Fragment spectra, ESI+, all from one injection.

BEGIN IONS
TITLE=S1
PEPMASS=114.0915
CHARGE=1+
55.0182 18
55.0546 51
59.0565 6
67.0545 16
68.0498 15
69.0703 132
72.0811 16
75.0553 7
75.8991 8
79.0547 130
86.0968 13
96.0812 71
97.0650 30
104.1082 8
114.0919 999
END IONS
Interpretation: The ion is C6H12NO+. Retention 80 s. Energy setting: 35.
Assigned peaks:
  55.0182 = C3H3O+ loss of C3H9N
  55.0546 = C4H7+ loss of C2H5NO
  67.0545 = C5H7+ loss of CH5NO
  68.0498 = C4H6N+ loss of C2H6O
  69.0703 = C5H9+ loss of CH3NO
  72.0811 = C4H10N+ loss of C2H2O
  79.0547 = C6H7+ loss of H2O + NH3
  86.0968 = C5H12N+ loss of CO
  96.0812 = C6H10N+ loss of H2O
  97.0650 = C6H9O+ loss of NH3
  114.0919 = C6H12NO+ (precursor)

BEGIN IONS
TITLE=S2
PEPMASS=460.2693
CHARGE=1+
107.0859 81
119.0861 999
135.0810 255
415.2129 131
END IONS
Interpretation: Level 4: C26H38NO6+. Retention 76 s. Energy setting: 35.
Assigned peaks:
  107.0859 = C8H11+
  119.0861 = C9H11+
  135.0810 = C9H11O+
  415.2129 = C24H31O6+ loss of C2H7N

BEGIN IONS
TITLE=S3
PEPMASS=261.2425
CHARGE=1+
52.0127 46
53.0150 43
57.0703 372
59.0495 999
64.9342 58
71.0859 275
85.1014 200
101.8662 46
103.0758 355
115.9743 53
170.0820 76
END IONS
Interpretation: Ion C15H33O3+, likely [M+H]+ of C15H32O3; structure open. Retention 78 s. Energy setting: 35.
Possible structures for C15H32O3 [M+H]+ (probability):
  1-[2-(2-methoxyethoxy)ethoxy]decane, CCCCCCCCCCOCCOCCOC 0.45
  something else 0.55
Assigned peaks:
  57.0703 = C4H9+
  59.0495 = C3H7O+
  71.0859 = C5H11+
  85.1014 = C6H13+
  103.0758 = C5H11O2+

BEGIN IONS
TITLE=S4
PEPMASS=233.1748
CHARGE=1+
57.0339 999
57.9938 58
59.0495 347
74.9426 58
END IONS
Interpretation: The ion is C12H25O4+. Retention 82 s. Energy setting: 35.
Possible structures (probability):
  CC=COC(C)COCC(C)OCC(C)O as [M+H]+ (in silico) 0.07
  Tetrapropylene glycol, CC(O)COC(C)COC(C)COC(C)CO as [M+H-H2O]+ 0.04
  CC=COCC(C)OCC(C)OCC(C)O as [M+H]+ 0.04
  3-[3-(3-prop-2-enoxypropoxy)propoxy]propan-1-ol, C=CCOCCCOCCCOCCCO as [M+H]+ 0.04
  something else 0.81
Assigned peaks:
  57.0339 = C3H5O+
  59.0495 = C3H7O+

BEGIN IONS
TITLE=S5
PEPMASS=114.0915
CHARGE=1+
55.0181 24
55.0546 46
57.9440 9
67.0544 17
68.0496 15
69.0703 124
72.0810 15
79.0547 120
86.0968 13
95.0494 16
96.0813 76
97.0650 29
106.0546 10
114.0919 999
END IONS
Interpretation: The ion is C6H12NO+. Retention 86 s. Energy setting: 35.
Assigned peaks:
  55.0181 = C3H3O+ loss of C3H9N
  55.0546 = C4H7+ loss of C2H5NO
  67.0544 = C5H7+ loss of CH5NO
  68.0496 = C4H6N+ loss of C2H6O
  69.0703 = C5H9+ loss of CH3NO
  72.0810 = C4H10N+ loss of C2H2O
  79.0547 = C6H7+ loss of H2O + NH3
  86.0968 = C5H12N+ loss of CO
  96.0813 = C6H10N+ loss of H2O
  97.0650 = C6H9O+ loss of NH3
  114.0919 = C6H12NO+ (precursor)

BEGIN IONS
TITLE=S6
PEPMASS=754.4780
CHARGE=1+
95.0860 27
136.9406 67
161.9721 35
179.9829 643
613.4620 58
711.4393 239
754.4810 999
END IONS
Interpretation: No confident match or formula. Retention 80 s. Energy setting: 35.

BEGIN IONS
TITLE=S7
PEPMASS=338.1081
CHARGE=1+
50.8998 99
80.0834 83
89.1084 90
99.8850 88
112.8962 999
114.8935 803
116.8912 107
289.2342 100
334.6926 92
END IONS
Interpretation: No confident match or formula. Retention 87 s. Energy setting: 35.

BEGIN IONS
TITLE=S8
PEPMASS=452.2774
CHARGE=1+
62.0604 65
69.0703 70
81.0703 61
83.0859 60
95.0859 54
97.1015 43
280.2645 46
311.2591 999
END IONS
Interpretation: lysophosphatidylethanolamine; LPE 16:1; C21H42NO7P; [M+H]+. Retention 88 s. Energy setting: 35.
Assigned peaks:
  62.0604 = C2H8NO+
  69.0703 = C5H9+
  81.0703 = C6H9+
  83.0859 = C6H11+
  95.0859 = C7H11+
  97.1015 = C7H13+
  280.2645 = C18H34NO+
  311.2591 = C19H35O3+

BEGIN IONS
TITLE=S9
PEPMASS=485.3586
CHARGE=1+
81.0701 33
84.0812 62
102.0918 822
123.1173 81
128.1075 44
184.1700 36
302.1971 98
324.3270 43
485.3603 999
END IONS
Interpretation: The ion is C26H49N2O6+. Likely class: Piperidines. Retention 85 s. Energy setting: 35.
Assigned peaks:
  81.0701 = C6H9+
  84.0812 = C5H10N+
  102.0918 = C5H12NO+
  123.1173 = C9H15+
  128.1075 = C7H14NO+
  184.1700 = C11H22NO+
  302.1971 = C15H28NO5+
  324.3270 = C21H42NO+
  485.3603 = C26H49N2O6+ (precursor)

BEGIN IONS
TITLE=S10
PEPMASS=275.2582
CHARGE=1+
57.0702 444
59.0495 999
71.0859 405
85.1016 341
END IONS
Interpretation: Ion C16H35O3+, likely [M+H]+ of C16H34O3; structure open. Retention 75 s. Energy setting: 35.
Possible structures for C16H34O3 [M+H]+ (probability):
  1-(1-decoxypropan-2-yloxy)propan-2-ol, CCCCCCCCCCOCC(C)OCC(C)O 0.11
  CC(C)CCCC(C)CCOCC(C)OCC(C)O (in silico) 0.08
  something else 0.81
Assigned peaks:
  57.0702 = C4H9+
  59.0495 = C3H7O+
  71.0859 = C5H11+
  85.1016 = C6H13+

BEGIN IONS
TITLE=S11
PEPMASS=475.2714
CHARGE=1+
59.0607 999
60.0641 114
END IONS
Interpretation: No annotation. Retention 78 s. Energy setting: 35.

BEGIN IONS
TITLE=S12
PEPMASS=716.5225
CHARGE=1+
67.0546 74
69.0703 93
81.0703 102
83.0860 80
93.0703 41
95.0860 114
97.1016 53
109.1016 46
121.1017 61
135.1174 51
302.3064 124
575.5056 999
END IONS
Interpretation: Lipid: PE 34:2 (C39H74NO8P, [M+H]+). Retention 85 s. Energy setting: 35.
Assigned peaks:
  67.0546 = C5H7+
  69.0703 = C5H9+
  81.0703 = C6H9+
  83.0860 = C6H11+
  93.0703 = C7H9+
  95.0860 = C7H11+
  97.1016 = C7H13+
  109.1016 = C8H13+
  121.1017 = C9H13+
  135.1174 = C10H15+
  302.3064 = C18H40NO2+
  575.5056 = C37H67O4+

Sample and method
Source: Vibrio cholerae
Mass spectrometer: Thermo Fusion Orbitrap
Material: bacterial cells
Strain: N16961 background
Method: hilic pos
Study: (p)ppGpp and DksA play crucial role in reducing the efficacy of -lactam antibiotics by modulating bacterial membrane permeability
